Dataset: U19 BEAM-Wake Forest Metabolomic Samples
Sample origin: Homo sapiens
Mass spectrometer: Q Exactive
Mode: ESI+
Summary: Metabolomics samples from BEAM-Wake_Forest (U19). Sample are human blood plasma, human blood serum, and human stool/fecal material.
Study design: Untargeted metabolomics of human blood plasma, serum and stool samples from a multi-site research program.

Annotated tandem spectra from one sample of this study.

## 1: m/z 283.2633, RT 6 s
57.0704 30 C4H9+
69.0704 23 C5H9+
71.0860 17 C5H11+
73.0287 33 C3H5O2+
81.0702 12 C6H9+
83.0858 17 C6H11+
89.0598 100
95.0858 13 C7H11+ (loss of C11H24O2)
97.0650 12 C6H9O+ (loss of C12H26O)
97.1014 11 C7H13+ (loss of C11H22O2)
133.0863 47
135.1175 14 C10H15+ (loss of C8H20O2)
164.9211 19
239.1490 47
-> Composition C18H35O2+; not identified further.

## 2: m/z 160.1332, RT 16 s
55.0547 13 C4H7+ (loss of C4H11NO2)
59.0496 2
60.0812 32 C3H10N+ (loss of C5H8O2)
61.0846 1
70.0654 11 C4H8N+ (loss of C4H10O2)
83.0493 4 C5H7O+ (loss of C3H11NO)
96.0807 1
101.0598 47 C5H9O2+ (loss of C3H9N)
102.0631 3
112.0870 1
114.0916 1
130.0866 1
142.0865 1
160.1332 100 C8H18NO2+ precursor
-> Composition C8H18NO2+; not identified further. Likely class: Carboxylic acids and derivatives.

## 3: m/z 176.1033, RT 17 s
60.0561 7
70.0654 75 C4H8N+ (loss of C2H6N2O3)
71.0687 4
98.0601 3
113.0711 69 C5H9N2O+ (loss of CH5NO2)
114.0552 13 C5H8NO2+ (loss of CH6N2O)
114.0745 4
115.0868 24 C5H11N2O+ (loss of CH3NO2)
116.0708 19 C5H10NO2+ from *CCCC(N)C(=O)O
130.0978 4 C5H12N3O+ (loss of CH2O2)
141.0662 3 C6H9N2O2+ (loss of H2O + NH3)
159.0764 100 C6H11N2O3+ (loss of NH3)
160.0797 8
176.1032 4 C6H14N3O3+ precursor
-> Citrulline, C6H13N3O3, [M+H]+, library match (level 2). SMILES NC(=O)NCCCC(N)C(=O)O. (Organic acids and derivatives / Carboxylic acids and derivatives)

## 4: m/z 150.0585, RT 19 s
56.0500 97 C3H6N+ (loss of C2H6O2S)
57.0533 4
61.0111 31 C2H5S+ (loss of C3H7NO2)
74.0239 5 C2H4NO2+ (loss of C3H8S)
74.0603 8 C3H8NO+ (loss of C2H4OS)
87.0263 11 C4H7S+ (loss of CH5NO2)
102.0550 30 C4H8NO2+ (loss of CH4S)
104.0529 100 C4H10NS+ (loss of CH2O2)
105.0562 5
110.0088 3
128.0195 5
133.0321 78 C5H9O2S+ (loss of NH3)
134.0355 5
150.0586 12 C5H12NO2S+ precursor
-> [M+H]+ of Methionine (C5H11NO2S); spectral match. CSCCC(N)C(=O)O

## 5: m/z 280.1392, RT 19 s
72.0811 27 C4H10N+
84.0809 13 C5H10N+ (loss of C6H12O7)
118.0864 25 C5H12NO2+ (loss of C6H10O5)
127.0393 7
130.0866 20 C6H12NO2+ (loss of C5H10O5)
150.0915 7 C9H12NO+ (loss of C2H10O6)
196.0974 16 C10H14NO3+ (loss of CH8O4)
198.1130 11 C10H16NO3+ (loss of CH6O4)
216.1232 55 C10H18NO4+ (loss of CH2O2 + H2O)
234.1337 14 C10H20NO5+ (loss of CH2O2)
244.1180 54 C11H18NO5+ (loss of 2 H2O)
245.1214 7
262.1286 100 C11H20NO6+ (loss of H2O)
263.1320 14
-> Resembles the [M+H]+ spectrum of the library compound (CC(C)(C)C(N)C(=O)OCC(=O)C(O)C(O)C(O)CO, m/z 294.1547); the precursor differs by -CH2. (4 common, 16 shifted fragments) Likely C11H21NO7, observed as [M+H]+. Treat the relationship as a lead only.

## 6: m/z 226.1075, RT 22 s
70.0654 20 C4H8N+ (loss of C7H8O4)
84.0809 24 C5H10N+ (loss of C6H6O4)
85.0649 21 C5H9O+ (loss of C6H7NO3)
96.0444 41 C5H6NO+ (loss of C6H10O3)
97.0285 53 C5H5O2+ (loss of C6H11NO2)
115.0392 16 C5H7O3+ (loss of C6H9NO)
116.0708 22 C5H10NO2+ (loss of C6H6O2)
140.0346 16 C6H6NO3+ (loss of C5H10O)
155.0704 28 C8H11O3+ (loss of C3H5NO)
167.0704 25 C9H11O3+ (loss of C2H5NO)
173.0811 29 C8H13O4+ (loss of C3H3N)
180.1022 19 C10H14NO2+ (loss of CH2O2)
209.1288 27
226.1075 100 C11H16NO4+ precursor
-> Ion C11H16NO4+, likely [M+H]+ of C11H15NO4; structure open.

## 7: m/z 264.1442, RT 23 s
86.0965 29 C5H12N+ (loss of C6H10O6)
88.0393 7
128.1072 7 C7H14NO+ (loss of C4H8O5)
131.0580 17
132.1022 11 C6H14NO2+ (loss of C5H8O4)
182.1179 14 C10H16NO2+ (loss of CH6O4)
200.1286 100 C10H18NO3+ (loss of CH2O2 + H2O)
201.1321 10
218.1387 27 C10H20NO4+ (loss of CH2O2)
228.1231 42 C11H18NO4+ (loss of 2 H2O)
229.1266 6
246.1336 81 C11H20NO5+ (loss of H2O)
247.1371 11
264.1447 6 C11H22NO6+ precursor
-> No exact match. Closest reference: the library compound, CC(C)(C)C(N)C(=O)OCC(=O)C(O)C(O)C(O)CO ([M+H]+ 294.1547), shifted by -30.0106 (-CH2O). 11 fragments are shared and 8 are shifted. Likely C11H21NO6, observed as [M+H]+. The link is tentative.

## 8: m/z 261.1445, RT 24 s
69.0702 2 C5H9+ (loss of C6H12N2O5)
70.0655 3 C4H8N+ (loss of C7H13NO5)
72.0811 3 C4H10N+ (loss of C7H11NO5)
84.0445 3 C4H6NO+ (loss of C7H15NO4)
84.0809 17 C5H10N+ (loss of C6H11NO5)
86.0965 100 C5H12N+ (loss of C6H9NO5)
87.0998 6
129.1025 4 C6H13N2O+ (loss of C5H8O4)
130.0502 6 C5H8NO3+ (loss of C6H13NO2)
130.0866 3 C6H12NO2+ (loss of C5H9NO3)
148.0607 22 C5H10NO4+ (loss of C6H11NO)
261.1445 10 C11H21N2O5+ precursor
-> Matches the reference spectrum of Leu-Glu. Formula C11H20N2O5, ion [M+H]+, structure N(C(=O)C(N)CC(C)C)C(CCC(=O)O)C(=O)O. Isomers are not excluded.
